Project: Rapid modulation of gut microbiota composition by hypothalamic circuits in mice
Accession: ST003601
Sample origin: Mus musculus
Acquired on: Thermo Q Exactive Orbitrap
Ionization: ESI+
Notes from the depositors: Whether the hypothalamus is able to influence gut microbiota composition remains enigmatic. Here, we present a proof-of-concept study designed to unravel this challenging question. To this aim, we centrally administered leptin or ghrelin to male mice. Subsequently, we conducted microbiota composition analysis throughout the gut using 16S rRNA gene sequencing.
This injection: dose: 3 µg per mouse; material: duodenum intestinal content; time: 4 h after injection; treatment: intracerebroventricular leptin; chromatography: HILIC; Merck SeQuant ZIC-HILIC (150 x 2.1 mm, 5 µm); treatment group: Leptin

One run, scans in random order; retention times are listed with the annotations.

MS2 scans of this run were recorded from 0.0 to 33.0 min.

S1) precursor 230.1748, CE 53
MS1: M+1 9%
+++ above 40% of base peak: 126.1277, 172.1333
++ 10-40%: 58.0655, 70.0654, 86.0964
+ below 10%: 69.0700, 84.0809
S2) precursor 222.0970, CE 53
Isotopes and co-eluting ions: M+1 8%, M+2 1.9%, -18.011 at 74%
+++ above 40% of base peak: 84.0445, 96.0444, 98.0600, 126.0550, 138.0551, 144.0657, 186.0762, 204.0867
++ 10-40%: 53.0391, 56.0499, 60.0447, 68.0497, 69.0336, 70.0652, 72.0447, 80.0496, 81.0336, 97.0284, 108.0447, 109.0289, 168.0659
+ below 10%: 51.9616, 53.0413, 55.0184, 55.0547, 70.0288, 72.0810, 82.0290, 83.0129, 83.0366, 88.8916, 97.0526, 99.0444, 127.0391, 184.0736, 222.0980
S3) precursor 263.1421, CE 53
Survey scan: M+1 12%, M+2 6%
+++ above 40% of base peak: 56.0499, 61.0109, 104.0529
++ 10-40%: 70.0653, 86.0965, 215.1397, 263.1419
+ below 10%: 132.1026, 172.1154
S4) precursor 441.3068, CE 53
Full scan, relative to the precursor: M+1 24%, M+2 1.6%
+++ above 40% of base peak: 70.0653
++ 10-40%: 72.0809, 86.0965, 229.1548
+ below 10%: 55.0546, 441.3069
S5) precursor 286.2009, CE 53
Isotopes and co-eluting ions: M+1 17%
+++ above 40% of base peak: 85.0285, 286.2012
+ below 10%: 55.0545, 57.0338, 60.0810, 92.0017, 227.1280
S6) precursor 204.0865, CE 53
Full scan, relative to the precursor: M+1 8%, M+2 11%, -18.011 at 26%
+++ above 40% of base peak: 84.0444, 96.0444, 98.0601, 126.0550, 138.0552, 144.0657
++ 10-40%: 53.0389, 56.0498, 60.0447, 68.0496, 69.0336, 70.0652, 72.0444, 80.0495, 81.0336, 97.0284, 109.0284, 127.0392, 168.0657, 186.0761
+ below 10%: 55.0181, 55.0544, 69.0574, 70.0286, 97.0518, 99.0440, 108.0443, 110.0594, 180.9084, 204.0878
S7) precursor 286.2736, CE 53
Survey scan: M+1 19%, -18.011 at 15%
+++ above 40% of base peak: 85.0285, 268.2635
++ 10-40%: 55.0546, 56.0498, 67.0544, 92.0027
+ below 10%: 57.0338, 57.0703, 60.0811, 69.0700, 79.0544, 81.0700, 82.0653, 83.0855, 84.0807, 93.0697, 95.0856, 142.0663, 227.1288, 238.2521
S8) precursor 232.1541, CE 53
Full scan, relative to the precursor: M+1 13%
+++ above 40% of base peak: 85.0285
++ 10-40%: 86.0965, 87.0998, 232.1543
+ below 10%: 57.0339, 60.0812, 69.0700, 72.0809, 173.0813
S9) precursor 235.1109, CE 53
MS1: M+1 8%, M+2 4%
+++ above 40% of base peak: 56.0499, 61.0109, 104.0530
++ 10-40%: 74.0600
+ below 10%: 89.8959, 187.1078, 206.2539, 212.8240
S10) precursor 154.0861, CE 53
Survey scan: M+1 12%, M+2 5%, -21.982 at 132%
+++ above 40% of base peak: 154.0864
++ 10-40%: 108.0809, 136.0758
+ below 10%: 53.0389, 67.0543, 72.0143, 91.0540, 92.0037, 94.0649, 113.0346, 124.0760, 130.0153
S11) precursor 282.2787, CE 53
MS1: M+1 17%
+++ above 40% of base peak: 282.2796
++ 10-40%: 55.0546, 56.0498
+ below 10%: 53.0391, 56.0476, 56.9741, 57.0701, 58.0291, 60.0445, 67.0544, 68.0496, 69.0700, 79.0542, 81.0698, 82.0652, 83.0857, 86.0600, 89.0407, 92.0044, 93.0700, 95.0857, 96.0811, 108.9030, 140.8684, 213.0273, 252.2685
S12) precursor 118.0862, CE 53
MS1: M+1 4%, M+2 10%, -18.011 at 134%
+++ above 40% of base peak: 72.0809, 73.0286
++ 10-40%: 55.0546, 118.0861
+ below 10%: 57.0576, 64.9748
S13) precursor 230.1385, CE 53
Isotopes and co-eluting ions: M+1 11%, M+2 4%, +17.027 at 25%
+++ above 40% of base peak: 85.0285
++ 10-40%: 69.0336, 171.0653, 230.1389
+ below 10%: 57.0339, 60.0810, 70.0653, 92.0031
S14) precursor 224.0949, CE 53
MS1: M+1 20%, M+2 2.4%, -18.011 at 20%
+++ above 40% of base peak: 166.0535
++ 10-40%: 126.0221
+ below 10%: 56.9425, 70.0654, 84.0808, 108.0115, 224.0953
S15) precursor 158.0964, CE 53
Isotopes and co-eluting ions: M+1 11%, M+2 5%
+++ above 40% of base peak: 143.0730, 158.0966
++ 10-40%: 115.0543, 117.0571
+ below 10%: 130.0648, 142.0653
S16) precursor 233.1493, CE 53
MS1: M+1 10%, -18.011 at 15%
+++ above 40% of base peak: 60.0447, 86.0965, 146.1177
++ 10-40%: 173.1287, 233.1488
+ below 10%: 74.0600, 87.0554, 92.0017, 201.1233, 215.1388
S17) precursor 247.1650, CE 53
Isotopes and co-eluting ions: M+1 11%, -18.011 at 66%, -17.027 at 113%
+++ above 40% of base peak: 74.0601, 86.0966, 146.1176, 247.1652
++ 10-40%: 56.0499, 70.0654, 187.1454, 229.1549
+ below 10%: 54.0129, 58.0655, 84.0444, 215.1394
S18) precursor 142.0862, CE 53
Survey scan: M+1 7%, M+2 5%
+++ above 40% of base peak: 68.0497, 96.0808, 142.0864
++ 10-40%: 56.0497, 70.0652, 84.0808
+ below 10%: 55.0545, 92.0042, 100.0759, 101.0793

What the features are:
S1 (230.1748): Likely formula C12H23NO3 ([M+H]+, ion C12H24NO3+). Likely class: Carboxylic acids and derivatives. Elutes at 6.3 min.
Ranked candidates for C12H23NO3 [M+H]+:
- 4-methyl-2-[(2-methyl-4-oxopentan-2-yl)amino]pentanoic acid, CC(=O)CC(C)(C)NC(CC(C)C)C(=O)O 8%
- CCC(C)C(NC(C)(C)CC(C)=O)C(=O)O (in silico) 5%
- not listed 87%
Peak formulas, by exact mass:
- 172.1333 C9H18NO2+ (loss of C3H6O)
- 126.1277 C8H16N+
- 86.0964 C5H12N+
- 70.0654 C4H8N+
- 69.0700 C5H9+
- 58.0655 C3H8N+
S2 (222.0970): Likely formula C8H15NO6 ([M+H]+, ion C8H16NO6+). Likely class: Organooxygen compounds. Elutes at 7.5 min.
Ranked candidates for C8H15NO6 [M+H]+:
- N-acetylglucosamine, CC(=O)NC1C(O)OC(CO)C(O)C1O 37%
- N-Acetyl-D-Mannosamine, CC(=O)NC(C=O)C(O)C(O)C(O)CO 11%
- CC(=O)NC(C(=O)C(O)CO)C(O)CO 4%
- not listed 48%
Peak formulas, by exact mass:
- 222.0980 C8H16NO6+ (precursor)
- 204.0867 C8H14NO5+ (loss of H2O)
- 186.0762 C8H12NO4+ (loss of 2 H2O)
- 168.0659 C8H10NO3+ (loss of 3 H2O)
- 144.0657 C6H10NO3+ (loss of C2H6O3)
- 138.0551 C7H8NO2+ (loss of CH8O4)
- 127.0391 C6H7O3+ (loss of C2H9NO3)
- 126.0550 C6H8NO2+ (loss of C2H8O4)
- 109.0289 C6H5O2+
- 108.0447 C6H6NO+
- 99.0444 C5H7O2+
- 98.0600 C5H8NO+
- 97.0284 C5H5O2+
- 96.0444 C5H6NO+
- 84.0445 C4H6NO+
- 83.0129 C4H3O2+
- 82.0290 C4H4NO+
- 81.0336 C5H5O+
- 80.0496 C5H6N+
- 72.0447 C3H6NO+
- 70.0652 C4H8N+
- 70.0288 C3H4NO+
- 69.0336 C4H5O+
- 68.0497 C4H6N+
- 60.0447 C2H6NO+
- 56.0499 C3H6N+
- 55.0547 C4H7+
- 55.0184 C3H3O+
- 53.0391 C4H5+
S3 (263.1421): Likely formula C11H22N2O3S ([M+H]+, ion C11H23N2O3S+). Elutes at 7.7 min.
Ranked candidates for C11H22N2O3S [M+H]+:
- methionylisoleucine, CCC(C)C(NC(=O)C(N)CCSC)C(=O)O 30%
- Met-Leu, CSCCC(N)C(=O)NC(CC(C)C)C(=O)O 17%
- not listed 53%
Peak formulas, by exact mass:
- 263.1419 C11H23N2O3S+ (precursor)
- 215.1397 C10H19N2O3+ (loss of CH4S)
- 104.0529 C4H10NS+
- 86.0965 C5H12N+
- 70.0653 C4H8N+
- 61.0109 C2H5S+
- 56.0499 C3H6N+
S4 (441.3068): Likely formula C22H40N4O5 ([M+H]+, ion C22H41N4O5+). Elutes at 7.1 min.
Ranked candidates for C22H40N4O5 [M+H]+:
- CCC(C)C(N)C(=O)NC(C(=O)N1CCCC1C(=O)NC(C(=O)O)C(C)CC)C(C)C (in silico) 13%
- not listed 87%
Peak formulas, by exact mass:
- 441.3069 C22H41N4O5+ (precursor)
- 229.1548 C11H21N2O3+
- 86.0965 C5H12N+
- 72.0809 C4H10N+
- 70.0653 C4H8N+
- 55.0546 C4H7+
S5 (286.2009): Composition C15H28NO4+; not identified further. Likely class: Fatty Acyls. Elutes at 6.3 min.
Peak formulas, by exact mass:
- 286.2012 C15H28NO4+ (precursor)
- 227.1280 C12H19O4+ (loss of C3H9N)
- 85.0285 C4H5O2+
- 60.0810 C3H10N+
- 57.0338 C3H5O+
- 55.0545 C4H7+
S6 (204.0865): Composition C8H14NO5+; not identified further. Likely class: Organooxygen compounds. Elutes at 7.5 min.
Peak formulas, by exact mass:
- 204.0878 C8H14NO5+ (precursor)
- 186.0761 C8H12NO4+ (loss of H2O)
- 168.0657 C8H10NO3+ (loss of 2 H2O)
- 144.0657 C6H10NO3+ (loss of C2H4O2)
- 138.0552 C7H8NO2+ (loss of CH6O3)
- 127.0392 C6H7O3+ (loss of C2H7NO2)
- 126.0550 C6H8NO2+ (loss of C2H6O3)
- 110.0594 C6H8NO+ (loss of C2H6O4)
- 109.0284 C6H5O2+ (loss of C2H9NO3)
- 108.0443 C6H6NO+ (loss of C2H8O4)
- 99.0440 C5H7O2+
- 98.0601 C5H8NO+
- 97.0284 C5H5O2+
- 96.0444 C5H6NO+
- 84.0444 C4H6NO+
- 81.0336 C5H5O+
- 80.0495 C5H6N+
- 72.0444 C3H6NO+
- 70.0652 C4H8N+
- 69.0336 C4H5O+
- 68.0496 C4H6N+
- 60.0447 C2H6NO+
- 56.0498 C3H6N+
- 55.0544 C4H7+
- 55.0181 C3H3O+
- 53.0389 C4H5+
S7 (286.2736): Likely formula C17H35NO2 ([M+H]+, ion C17H36NO2+). Elutes at 6.4 min.
Ranked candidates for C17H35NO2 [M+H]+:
- CCCCCCCCCCCC1CCC(O)C(CO)N1 (in silico) 10%
- not listed 90%
Peak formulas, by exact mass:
- 268.2635 C17H34NO+ (loss of H2O)
- 95.0856 C7H11+
- 93.0697 C7H9+
- 85.0285 C4H5O2+
- 82.0653 C5H8N+
- 81.0700 C6H9+
- 79.0544 C6H7+
- 69.0700 C5H9+
- 67.0544 C5H7+
- 60.0811 C3H10N+
- 57.0703 C4H9+
- 56.0498 C3H6N+
- 55.0546 C4H7+
S8 (232.1541): Level 3: CAR 4:0 | C11H21NO4 | [M+H]+. Elutes at 7.6 min.
Peak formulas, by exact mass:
- 232.1543 C11H22NO4+ (precursor)
- 173.0813 C8H13O4+ (loss of C3H9N)
- 86.0965 C5H12N+
- 85.0285 C4H5O2+
- 72.0809 C4H10N+
- 60.0812 C3H10N+
S9 (235.1109): Likely formula C9H18N2O3S ([M+H]+, ion C9H19N2O3S+). Elutes at 7.2 min.
Peak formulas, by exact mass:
- 187.1078 C8H15N2O3+ (loss of CH4S)
- 104.0530 C4H10NS+
- 74.0600 C3H8NO+
- 61.0109 C2H5S+
- 56.0499 C3H6N+
S10 (154.0861): Likely formula C8H11NO2 ([M+H]+, ion C8H12NO2+). Elutes at 7.0 min.
Ranked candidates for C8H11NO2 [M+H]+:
- 4-Deoxypyridoxine, Cc1ncc(CO)c(C)c1O 36%
- 5-(hydroxymethyl)-2,6-dimethylpyridin-3-ol, Cc1nc(C)c(CO)cc1O 4%
- 4-(hydroxymethyl)-2,5-dimethylpyridin-3-ol, Cc1cnc(C)c(O)c1CO 3%
- not listed 57%
Peak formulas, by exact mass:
- 154.0864 C8H12NO2+ (precursor)
- 136.0758 C8H10NO+ (loss of H2O)
- 124.0760 C7H10NO+ (loss of CH2O)
- 108.0809 C7H10N+ (loss of CH2O2)
- 94.0649 C6H8N+ (loss of C2H4O2)
- 91.0540 C7H7+ (loss of CH5NO2)
- 67.0543 C5H7+ (loss of C3H5NO2)
- 53.0389 C4H5+
S11 (282.2787): Composition C18H36NO+; not identified further. Elutes at 6.4 min.
Peak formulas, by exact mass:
- 282.2796 C18H36NO+ (precursor)
- 252.2685 C17H34N+ (loss of CH2O)
- 96.0811 C6H10N+
- 95.0857 C7H11+
- 93.0700 C7H9+
- 86.0600 C4H8NO+
- 83.0857 C6H11+
- 82.0652 C5H8N+
- 81.0698 C6H9+
- 79.0542 C6H7+
- 69.0700 C5H9+
- 68.0496 C4H6N+
- 67.0544 C5H7+
- 60.0445 C2H6NO+
- 58.0291 C2H4NO+
- 57.0701 C4H9+
- 56.0498 C3H6N+
- 55.0546 C4H7+
- 53.0391 C4H5+
S12 (118.0862): Composition C5H12NO2+; not identified further. Likely class: Carboxylic acids and derivatives. Elutes at 6.6 min.
Peak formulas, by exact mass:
- 118.0861 C5H12NO2+ (precursor)
- 73.0286 C3H5O2+ (loss of C2H7N)
- 72.0809 C4H10N+ (loss of CH2O2)
- 55.0546 C4H7+ (loss of CH5NO2)
S13 (230.1385): acylcarnitine; CAR 4:1; C11H19NO4; [M+H]+. Elutes at 7.1 min.
Peak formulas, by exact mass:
- 230.1389 C11H20NO4+ (precursor)
- 171.0653 C8H11O4+ (loss of C3H9N)
- 85.0285 C4H5O2+
- 69.0336 C4H5O+
- 60.0810 C3H10N+
S14 (224.0949): Formula only (level 4): ion C8H18NO4S+; adduct uncertain. Elutes at 6.4 min.
Peak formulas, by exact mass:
- 224.0953 C8H18NO4S+ (precursor)
- 166.0535 C5H12NO3S+ (loss of C3H6O)
- 126.0221 C2H8NO3S+ (loss of C6H10O)
- 108.0115 C2H6NO2S+
- 84.0808 C5H10N+
- 70.0654 C4H8N+
S15 (158.0964): Composition C11H12N+; not identified further. Possibly formed in the source. Elutes at 7.2 min.
Peak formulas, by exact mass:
- 158.0966 C11H12N+ (precursor)
- 143.0730 C10H9N+•
- 142.0653 C10H8N+ (loss of CH4)
- 130.0648 C9H8N+ (loss of C2H4)
- 117.0571 C8H7N+•
- 115.0543 C9H7+ (loss of C2H5N)
S16 (233.1493): Likely formula C10H20N2O4 ([M+H]+, ion C10H21N2O4+). Likely class: Carboxylic acids and derivatives. Elutes at 7.8 min.
Ranked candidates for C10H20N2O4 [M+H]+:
- CCC(C)C(NC(=O)C(N)CO)C(=O)OC (in silico) 12%
- not listed 88%
Peak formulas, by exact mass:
- 233.1488 C10H21N2O4+ (precursor)
- 215.1388 C10H19N2O3+ (loss of H2O)
- 201.1233 C9H17N2O3+ (loss of CH4O)
- 173.1287 C8H17N2O2+ (loss of C2H4O2)
- 146.1177 C7H16NO2+ (loss of C3H5NO2)
- 87.0554 C3H7N2O+
- 86.0965 C5H12N+
- 74.0600 C3H8NO+
- 60.0447 C2H6NO+
S17 (247.1650): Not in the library, but it fragments like Thr-Ile (CCC(C)C(NC(=O)C(N)C(C)O)C(=O)O) offset by +14.0157 = +CH2. Ion C11H23N2O4+, neutral C11H22N2O4. Likely change: one more CH2 (methylated form or homolog). The scaffold is a hypothesis. Elutes at 7.2 min.
Peak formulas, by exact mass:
- 247.1652 C11H23N2O4+ (precursor)
- 229.1549 C11H21N2O3+ (loss of H2O)
- 215.1394 C10H19N2O3+ (loss of CH4O)
- 146.1176 C7H16NO2+
- 86.0966 C5H12N+
- 84.0444 C4H6NO+
- 74.0601 C3H8NO+
- 70.0654 C4H8N+
- 58.0655 C3H8N+
- 56.0499 C3H6N+
S18 (142.0862): Composition C7H12NO2+; not identified further. Elutes at 6.3 min.
Peak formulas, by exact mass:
- 142.0864 C7H12NO2+ (precursor)
- 100.0759 C5H10NO+ (loss of C2H2O)
- 96.0808 C6H10N+ (loss of CH2O2)
- 84.0808 C5H10N+ (loss of C2H2O2)
- 70.0652 C4H8N+ (loss of C3H4O2)
- 68.0497 C4H6N+ (loss of C3H6O2)
- 56.0497 C3H6N+ (loss of C4H6O2)
- 55.0545 C4H7+ (loss of C3H5NO2)
